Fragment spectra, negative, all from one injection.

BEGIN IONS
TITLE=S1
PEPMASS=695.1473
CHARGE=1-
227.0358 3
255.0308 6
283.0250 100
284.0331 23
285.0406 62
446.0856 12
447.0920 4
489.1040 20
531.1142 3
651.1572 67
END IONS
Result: Assigned ions: 651.1572 C29H31O17-, 489.1040 C23H21O12-, 285.0406 C15H9O6-. Likely formula C30H32O19 ([M-H]-, ion C30H31O19-). Class: Flavonoids. Energy setting: 27.5.
Structure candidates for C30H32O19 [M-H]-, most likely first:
0.30 Kaempferol 3-(6''-malonylglucoside)-7-glucoside, O=C(O)CC(=O)OCC1OC(Oc2c(-c3ccc(O)cc3)oc3cc(OC4OC(CO)C(O)C(O)C4O)cc(O)c3c2=O)C(O)C(O)C1O
0.04 O=C(O)CC(=O)OCC1OC(Oc2cc(O)c3c(=O)c(OC4OC(CO)C(O)C(O)C4O)c(-c4ccc(O)cc4)oc3c2)C(O)C(O)C1O (in silico)
0.66 something else

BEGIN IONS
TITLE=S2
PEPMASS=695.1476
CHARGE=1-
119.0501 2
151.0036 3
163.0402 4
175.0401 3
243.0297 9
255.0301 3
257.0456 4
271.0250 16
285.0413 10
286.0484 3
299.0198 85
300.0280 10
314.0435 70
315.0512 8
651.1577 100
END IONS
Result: Likely formula C30H32O19 ([M-H]-, ion C30H31O19-). Class: Flavonoids. Energy setting: 27.5.

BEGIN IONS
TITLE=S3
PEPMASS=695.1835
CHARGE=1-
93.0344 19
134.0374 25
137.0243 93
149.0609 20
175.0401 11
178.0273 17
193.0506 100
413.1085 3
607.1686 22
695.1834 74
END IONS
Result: Best ion formula, uncertain: C31H35O18-. Energy setting: 27.5.

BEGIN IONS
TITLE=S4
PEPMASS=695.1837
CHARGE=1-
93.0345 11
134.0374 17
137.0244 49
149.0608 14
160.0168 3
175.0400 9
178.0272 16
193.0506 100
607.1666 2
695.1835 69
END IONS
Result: Fragment formulas: 193.0506 C10H9O4-, 149.0608 C9H9O2-, 137.0244 C7H5O3-, 93.0345 C6H5O-. Best ion formula, uncertain: C31H35O18-. Energy setting: 27.5.

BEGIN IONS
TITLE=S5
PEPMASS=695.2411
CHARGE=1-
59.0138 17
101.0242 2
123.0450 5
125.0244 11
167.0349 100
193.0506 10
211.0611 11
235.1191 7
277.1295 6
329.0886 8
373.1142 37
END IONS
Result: Level 4: C29H43O19-. Energy setting: 27.5.

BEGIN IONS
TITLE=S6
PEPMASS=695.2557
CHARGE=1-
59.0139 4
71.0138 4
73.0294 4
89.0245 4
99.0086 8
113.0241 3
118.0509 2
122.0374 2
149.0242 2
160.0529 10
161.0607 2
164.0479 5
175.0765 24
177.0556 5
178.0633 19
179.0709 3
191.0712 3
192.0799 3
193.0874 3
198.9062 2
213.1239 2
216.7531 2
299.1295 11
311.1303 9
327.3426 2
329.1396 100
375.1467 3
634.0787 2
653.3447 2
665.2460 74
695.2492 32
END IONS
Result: Likely formula C33H44O16 ([M-H]-, ion C33H43O16-). Energy setting: 27.5.

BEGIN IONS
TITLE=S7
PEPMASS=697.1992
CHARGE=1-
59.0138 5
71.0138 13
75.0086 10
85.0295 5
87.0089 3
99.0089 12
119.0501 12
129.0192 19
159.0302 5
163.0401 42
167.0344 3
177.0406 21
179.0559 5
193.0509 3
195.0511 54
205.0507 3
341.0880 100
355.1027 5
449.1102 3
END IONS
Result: Fragments: 341.0880 C15H17O9-, 195.0511 C6H11O7-, 177.0406 C6H9O6-, 163.0401 C9H7O3-, 129.0192 C5H5O4-, 71.0138 C3H3O2-. Composition C31H37O18-; not identified further. Energy setting: 27.5.

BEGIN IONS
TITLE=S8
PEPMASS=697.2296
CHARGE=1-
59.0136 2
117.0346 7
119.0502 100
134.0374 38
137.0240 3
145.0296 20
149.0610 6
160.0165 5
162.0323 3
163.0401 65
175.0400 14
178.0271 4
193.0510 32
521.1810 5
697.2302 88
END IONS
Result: Peaks explained: 163.0401 C9H7O3-, 119.0502 C8H7O-. Likely formula C39H38O12 ([M-H]-, ion C39H37O12-). Class: Furanoid lignans. Energy setting: 27.5.
Structure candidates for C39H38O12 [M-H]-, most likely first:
0.19 Dadahol A, COc1cc(C(O)C(COC(=O)C=Cc2ccc(O)cc2)Oc2c(OC)cc(C=CCOC(=O)C=Cc3ccc(O)cc3)cc2OC)ccc1O
0.81 something else

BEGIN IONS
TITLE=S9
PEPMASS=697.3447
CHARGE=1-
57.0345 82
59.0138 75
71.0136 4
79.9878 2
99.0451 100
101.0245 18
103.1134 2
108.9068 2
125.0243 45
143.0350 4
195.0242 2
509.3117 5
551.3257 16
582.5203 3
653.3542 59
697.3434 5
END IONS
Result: Fragment formulas: 99.0451 C5H7O2-, 57.0345 C3H5O-. Composition C35H53O14-; not identified further. Energy setting: 27.5.

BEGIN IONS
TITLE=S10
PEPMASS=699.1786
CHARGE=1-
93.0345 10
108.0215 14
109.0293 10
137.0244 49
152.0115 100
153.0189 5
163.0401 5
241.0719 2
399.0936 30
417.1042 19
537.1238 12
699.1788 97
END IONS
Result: Likely formula C30H36O19 ([M-H]-, ion C30H35O19-). Energy setting: 27.5.

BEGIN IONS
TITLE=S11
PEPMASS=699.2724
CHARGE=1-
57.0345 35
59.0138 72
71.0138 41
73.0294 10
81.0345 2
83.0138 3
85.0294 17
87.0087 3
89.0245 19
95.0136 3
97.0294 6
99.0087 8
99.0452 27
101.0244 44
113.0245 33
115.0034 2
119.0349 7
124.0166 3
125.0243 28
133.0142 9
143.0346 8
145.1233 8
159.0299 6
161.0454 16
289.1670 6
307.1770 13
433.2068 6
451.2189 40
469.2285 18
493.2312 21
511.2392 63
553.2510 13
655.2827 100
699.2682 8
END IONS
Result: Likely formula C29H48O19 ([M-H]-, ion C29H47O19-). Energy setting: 27.5.

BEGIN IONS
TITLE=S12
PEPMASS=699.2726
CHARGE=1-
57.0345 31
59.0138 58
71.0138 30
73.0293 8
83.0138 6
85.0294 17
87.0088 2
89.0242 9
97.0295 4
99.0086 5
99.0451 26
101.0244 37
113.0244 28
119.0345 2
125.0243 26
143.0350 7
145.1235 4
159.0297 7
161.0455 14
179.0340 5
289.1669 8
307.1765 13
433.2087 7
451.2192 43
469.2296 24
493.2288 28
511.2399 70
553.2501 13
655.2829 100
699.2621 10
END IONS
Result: Likely formula C29H48O19 ([M-H]-, ion C29H47O19-). Energy setting: 27.5.

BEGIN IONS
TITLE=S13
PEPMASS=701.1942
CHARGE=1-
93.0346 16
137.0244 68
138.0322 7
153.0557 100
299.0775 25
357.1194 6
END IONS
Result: Fragment formulas: 299.0775 C13H15O8-, 153.0557 C8H9O3-, 137.0244 C7H5O3-, 93.0346 C6H5O-. Best ion formula, uncertain: C30H37O19-. Energy setting: 27.5.

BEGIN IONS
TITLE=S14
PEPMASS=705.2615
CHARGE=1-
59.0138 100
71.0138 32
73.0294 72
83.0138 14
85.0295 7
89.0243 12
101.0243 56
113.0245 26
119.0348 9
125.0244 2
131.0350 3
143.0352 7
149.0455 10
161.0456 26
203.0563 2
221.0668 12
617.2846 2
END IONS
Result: Composition C31H45O18-; not identified further. Energy setting: 27.5.

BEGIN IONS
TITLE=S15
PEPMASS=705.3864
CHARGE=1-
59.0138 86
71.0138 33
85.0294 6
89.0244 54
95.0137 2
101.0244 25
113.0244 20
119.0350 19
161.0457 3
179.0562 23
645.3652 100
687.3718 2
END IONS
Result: Main product ions: 645.3652 C36H53O10-, 179.0562 C6H11O6-, 101.0244 C4H5O3-, 89.0244 C3H5O3-, 71.0138 C3H3O2-, 59.0138 C2H3O2-. Composition C38H57O12-; not identified further. Energy setting: 27.5.

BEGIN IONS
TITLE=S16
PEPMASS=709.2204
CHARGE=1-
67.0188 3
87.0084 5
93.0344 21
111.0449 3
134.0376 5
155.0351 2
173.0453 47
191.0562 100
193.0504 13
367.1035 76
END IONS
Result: Peaks explained: 367.1035 C17H19O9-, 191.0562 C7H11O6-, 173.0453 C7H9O5-. Formula only (level 4): ion C29H41O20-; adduct uncertain. Energy setting: 27.5.

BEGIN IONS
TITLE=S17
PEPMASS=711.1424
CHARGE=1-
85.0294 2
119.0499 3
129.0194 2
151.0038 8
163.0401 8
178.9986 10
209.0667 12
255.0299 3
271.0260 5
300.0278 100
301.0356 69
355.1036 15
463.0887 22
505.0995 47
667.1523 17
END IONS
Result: Likely formula C30H32O20 ([M-H]-, ion C30H31O20-). Class: Flavonoids. Energy setting: 27.5.
Structure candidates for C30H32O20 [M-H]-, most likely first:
0.12 O=C(O)CC(=O)OCC1OC(Oc2c(-c3ccc(OC4OC(CO)C(O)C(O)C4O)c(O)c3)oc3cc(O)cc(O)c3c2=O)C(O)C(O)C1O
0.06 O=C(O)CC(=O)OCC1OC(Oc2cc(-c3oc4cc(O)cc(O)c4c(=O)c3OC3OC(CO)C(O)C(O)C3O)ccc2O)C(O)C(O)C1O (in silico)
0.82 something else

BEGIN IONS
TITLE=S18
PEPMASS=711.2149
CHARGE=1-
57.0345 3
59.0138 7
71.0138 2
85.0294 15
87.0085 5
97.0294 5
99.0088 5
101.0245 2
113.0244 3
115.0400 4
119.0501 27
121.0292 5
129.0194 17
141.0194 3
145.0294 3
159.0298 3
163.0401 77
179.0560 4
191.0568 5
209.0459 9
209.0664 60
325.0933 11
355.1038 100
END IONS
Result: Composition C32H39O18-; not identified further. Energy setting: 27.5.

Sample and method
Organism listed for the study: Astragalus membranaceus
Acquired on: Q Exactive
Study: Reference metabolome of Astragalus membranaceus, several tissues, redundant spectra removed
